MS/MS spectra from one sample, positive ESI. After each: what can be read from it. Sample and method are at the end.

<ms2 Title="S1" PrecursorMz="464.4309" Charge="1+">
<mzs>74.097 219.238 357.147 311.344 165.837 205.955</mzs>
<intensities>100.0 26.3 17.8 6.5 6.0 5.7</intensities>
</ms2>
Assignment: Unknown. tR 763 s.

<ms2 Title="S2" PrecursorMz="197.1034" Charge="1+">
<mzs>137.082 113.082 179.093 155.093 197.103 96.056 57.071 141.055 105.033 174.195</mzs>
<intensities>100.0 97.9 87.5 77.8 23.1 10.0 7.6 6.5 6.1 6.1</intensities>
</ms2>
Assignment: Ion C8H13N4O2+, likely [M+H]+ of C8H12N4O2; structure open. tR 844 s.
Peak formulas, by exact mass: 57.071 = C4H9+; 96.056 = C4H6N3+; 113.082 = C4H9N4+ loss of C4H4O2; 137.082 = C6H9N4+ loss of C2H4O2; 155.093 = C6H11N4O+ loss of C2H2O; 179.093 = C8H11N4O+ loss of H2O; 197.103 = C8H13N4O2+ (precursor)

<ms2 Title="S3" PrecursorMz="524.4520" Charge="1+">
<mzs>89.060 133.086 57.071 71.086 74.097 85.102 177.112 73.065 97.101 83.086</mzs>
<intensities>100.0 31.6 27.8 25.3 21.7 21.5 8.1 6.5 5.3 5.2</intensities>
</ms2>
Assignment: Ion formula C28H62NO7+; adduct and structure open. Likely class: Organooxygen compounds. tR 682 s.
Peak formulas, by exact mass: 57.071 = C4H9+; 71.086 = C5H11+; 73.065 = C4H9O+; 83.086 = C6H11+; 85.102 = C6H13+; 97.101 = C7H13+

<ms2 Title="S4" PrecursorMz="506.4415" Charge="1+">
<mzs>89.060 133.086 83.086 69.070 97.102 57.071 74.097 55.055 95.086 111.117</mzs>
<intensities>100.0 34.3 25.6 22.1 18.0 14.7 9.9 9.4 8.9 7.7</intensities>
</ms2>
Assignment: Ion formula C28H60NO6+; adduct and structure open. Likely class: Organooxygen compounds. tR 685 s.
Peak formulas, by exact mass: 55.055 = C4H7+; 57.071 = C4H9+; 69.070 = C5H9+; 83.086 = C6H11+; 95.086 = C7H11+; 97.102 = C7H13+; 111.117 = C8H15+

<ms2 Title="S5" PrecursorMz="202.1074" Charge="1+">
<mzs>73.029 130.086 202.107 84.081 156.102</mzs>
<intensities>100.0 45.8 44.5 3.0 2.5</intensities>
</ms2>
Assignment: Ion formula C9H16NO4+; adduct and structure open. Likely class: Carboxylic acids and derivatives. tR 691 s.
Peak formulas, by exact mass: 73.029 = C3H5O2+; 130.086 = C6H12NO2+ loss of C3H4O2; 202.107 = C9H16NO4+ (precursor)

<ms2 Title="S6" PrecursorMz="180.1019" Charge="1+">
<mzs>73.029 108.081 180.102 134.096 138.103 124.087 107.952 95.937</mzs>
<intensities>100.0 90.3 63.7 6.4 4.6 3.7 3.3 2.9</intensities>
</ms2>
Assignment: Ion formula C10H14NO2+; adduct and structure open. tR 687 s.
Candidates for C10H13NO2 [M+H]+, with the chance of each: 3-hydroxy-N-(4-methylphenyl)propanamide, Cc1ccc(NC(=O)CCO)cc1 (0.07); 5-(3-hydroxypropionyl)-2,3-dihydro-1H-pyrrolizine, O=C(CCO)c1ccc2n1CCC2 (0.03); something else (0.90)
Peak formulas, by exact mass: 73.029 = C3H5O2+; 108.081 = C7H10N+ loss of C3H4O2; 134.096 = C9H12N+ loss of CH2O2; 180.102 = C10H14NO2+ (precursor)

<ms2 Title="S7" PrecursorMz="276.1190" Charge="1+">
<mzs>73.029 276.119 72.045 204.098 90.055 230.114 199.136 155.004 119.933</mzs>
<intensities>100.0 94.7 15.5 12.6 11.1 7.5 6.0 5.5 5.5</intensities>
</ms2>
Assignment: Ion formula C10H18N3O6+; adduct and structure open. tR 769 s.
Peak formulas, by exact mass: 72.045 = C3H6NO+; 73.029 = C3H5O2+; 90.055 = C3H8NO2+; 204.098 = C7H14N3O4+ loss of C3H4O2; 230.114 = C9H16N3O4+ loss of CH2O2; 276.119 = C10H18N3O6+ (precursor)

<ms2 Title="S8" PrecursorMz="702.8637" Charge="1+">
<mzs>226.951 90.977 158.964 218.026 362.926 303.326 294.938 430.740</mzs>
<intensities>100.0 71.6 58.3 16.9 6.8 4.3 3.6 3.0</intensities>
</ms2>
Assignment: Unknown. tR 771 s.

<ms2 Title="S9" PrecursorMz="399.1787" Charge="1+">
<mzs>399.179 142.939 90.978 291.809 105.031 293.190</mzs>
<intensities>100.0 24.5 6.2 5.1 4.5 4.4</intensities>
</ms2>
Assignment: Unassigned. tR 826 s.

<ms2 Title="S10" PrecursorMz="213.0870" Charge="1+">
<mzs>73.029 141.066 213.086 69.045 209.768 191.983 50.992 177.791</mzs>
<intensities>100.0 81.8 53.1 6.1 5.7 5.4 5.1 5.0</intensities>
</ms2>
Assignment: Ion formula C9H13N2O4+; adduct and structure open. tR 707 s.
Peak formulas, by exact mass: 69.045 = C3H5N2+; 73.029 = C3H5O2+; 141.066 = C6H9N2O2+ loss of C3H4O2; 213.086 = C9H13N2O4+ (precursor)

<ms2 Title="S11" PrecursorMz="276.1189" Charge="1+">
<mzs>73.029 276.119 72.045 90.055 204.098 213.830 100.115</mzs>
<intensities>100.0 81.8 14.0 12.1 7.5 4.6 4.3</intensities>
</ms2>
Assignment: Ion formula C10H18N3O6+; adduct and structure open. tR 791 s.
Peak formulas, by exact mass: 72.045 = C3H6NO+; 73.029 = C3H5O2+; 90.055 = C3H8NO2+; 204.098 = C7H14N3O4+ loss of C3H4O2; 276.119 = C10H18N3O6+ (precursor)

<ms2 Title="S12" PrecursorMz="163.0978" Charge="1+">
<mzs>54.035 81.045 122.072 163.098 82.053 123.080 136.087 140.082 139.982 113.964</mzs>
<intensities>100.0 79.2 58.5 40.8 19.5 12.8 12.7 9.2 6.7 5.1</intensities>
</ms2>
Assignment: Ion formula C8H11N4+; adduct and structure open. tR 844 s.
Peak formulas, by exact mass: 54.035 = C3H4N+; 81.045 = C4H5N2+ loss of C4H6N2; 122.072 = C6H8N3+ loss of C2H3N; 123.080 = C6H9N3+•; 136.087 = C7H10N3+ loss of HCN; 163.098 = C8H11N4+ (precursor)

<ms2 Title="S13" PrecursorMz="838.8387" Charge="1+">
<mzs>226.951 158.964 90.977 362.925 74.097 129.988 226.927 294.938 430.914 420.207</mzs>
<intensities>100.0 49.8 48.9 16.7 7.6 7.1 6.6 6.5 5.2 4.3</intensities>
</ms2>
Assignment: No annotation. tR 782 s.

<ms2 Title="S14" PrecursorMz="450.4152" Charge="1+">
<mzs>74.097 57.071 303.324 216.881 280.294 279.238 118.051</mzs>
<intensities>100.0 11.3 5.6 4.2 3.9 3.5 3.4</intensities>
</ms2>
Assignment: Unknown. tR 688 s.

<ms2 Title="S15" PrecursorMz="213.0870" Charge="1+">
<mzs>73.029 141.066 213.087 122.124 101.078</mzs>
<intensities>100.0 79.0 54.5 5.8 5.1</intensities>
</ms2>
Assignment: Ion C9H13N2O4+, likely [M+H]+ of C9H12N2O4; structure open. tR 750 s.
Peak formulas, by exact mass: 73.029 = C3H5O2+; 141.066 = C6H9N2O2+ loss of C3H4O2; 213.087 = C9H13N2O4+ (precursor)

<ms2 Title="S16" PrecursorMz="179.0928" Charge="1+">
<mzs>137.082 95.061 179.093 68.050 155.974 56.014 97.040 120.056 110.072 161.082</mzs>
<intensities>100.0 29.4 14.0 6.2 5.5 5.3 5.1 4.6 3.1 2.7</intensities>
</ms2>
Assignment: Ion formula C8H11N4O+; adduct and structure open. tR 844 s.
Peak formulas, by exact mass: 56.014 = C2H2NO+; 68.050 = C4H6N+; 95.061 = C5H7N2+ loss of C3H4N2O; 97.040 = C4H5N2O+ loss of C4H6N2; 120.056 = C6H6N3+ loss of C2H5NO; 137.082 = C6H9N4+ loss of C2H2O; 179.093 = C8H11N4O+ (precursor)

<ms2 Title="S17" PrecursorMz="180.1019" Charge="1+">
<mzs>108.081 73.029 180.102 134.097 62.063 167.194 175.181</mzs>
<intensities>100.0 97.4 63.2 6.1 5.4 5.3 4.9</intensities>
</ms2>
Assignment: Ion formula C10H14NO2+; adduct and structure open. tR 717 s.
Candidates for C10H13NO2 [M+H]+, with the chance of each: 3-hydroxy-N-(4-methylphenyl)propanamide, Cc1ccc(NC(=O)CCO)cc1 (0.07); 5-(3-hydroxypropionyl)-2,3-dihydro-1H-pyrrolizine, O=C(CCO)c1ccc2n1CCC2 (0.03); something else (0.90)
Peak formulas, by exact mass: 73.029 = C3H5O2+; 108.081 = C7H10N+ loss of C3H4O2; 134.097 = C9H12N+ loss of CH2O2; 180.102 = C10H14NO2+ (precursor)

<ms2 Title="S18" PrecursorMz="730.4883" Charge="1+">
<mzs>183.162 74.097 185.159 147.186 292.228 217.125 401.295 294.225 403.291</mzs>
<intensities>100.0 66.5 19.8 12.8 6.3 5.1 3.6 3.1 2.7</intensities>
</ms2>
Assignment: No annotation. tR 684 s.

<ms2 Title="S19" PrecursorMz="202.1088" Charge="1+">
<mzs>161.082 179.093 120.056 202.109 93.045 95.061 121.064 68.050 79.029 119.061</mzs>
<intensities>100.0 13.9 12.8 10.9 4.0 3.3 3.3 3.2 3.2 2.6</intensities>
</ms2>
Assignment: Ion formula C10H12N5+; adduct and structure open. tR 843 s.
Peak formulas, by exact mass: 93.045 = C5H5N2+; 120.056 = C6H6N3+ loss of C4H6N2; 161.082 = C8H9N4+ loss of C2H3N; 202.109 = C10H12N5+ (precursor)

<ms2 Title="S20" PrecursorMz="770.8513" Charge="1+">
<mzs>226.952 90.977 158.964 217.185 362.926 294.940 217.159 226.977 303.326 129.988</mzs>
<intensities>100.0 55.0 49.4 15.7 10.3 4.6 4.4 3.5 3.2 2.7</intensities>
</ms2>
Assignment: No confident match or formula. tR 831 s.

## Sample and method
Source given for the study: environmental samples
Acquired on: Q Exactive
Material: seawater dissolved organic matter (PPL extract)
Method: LC-MS/MS positive mode, Q Exactive
Setting: CTD cast seawater
Study: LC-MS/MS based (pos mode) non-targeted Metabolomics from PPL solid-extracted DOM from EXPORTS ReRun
Tags: dom, EXPORTS, Marine Metabolomics
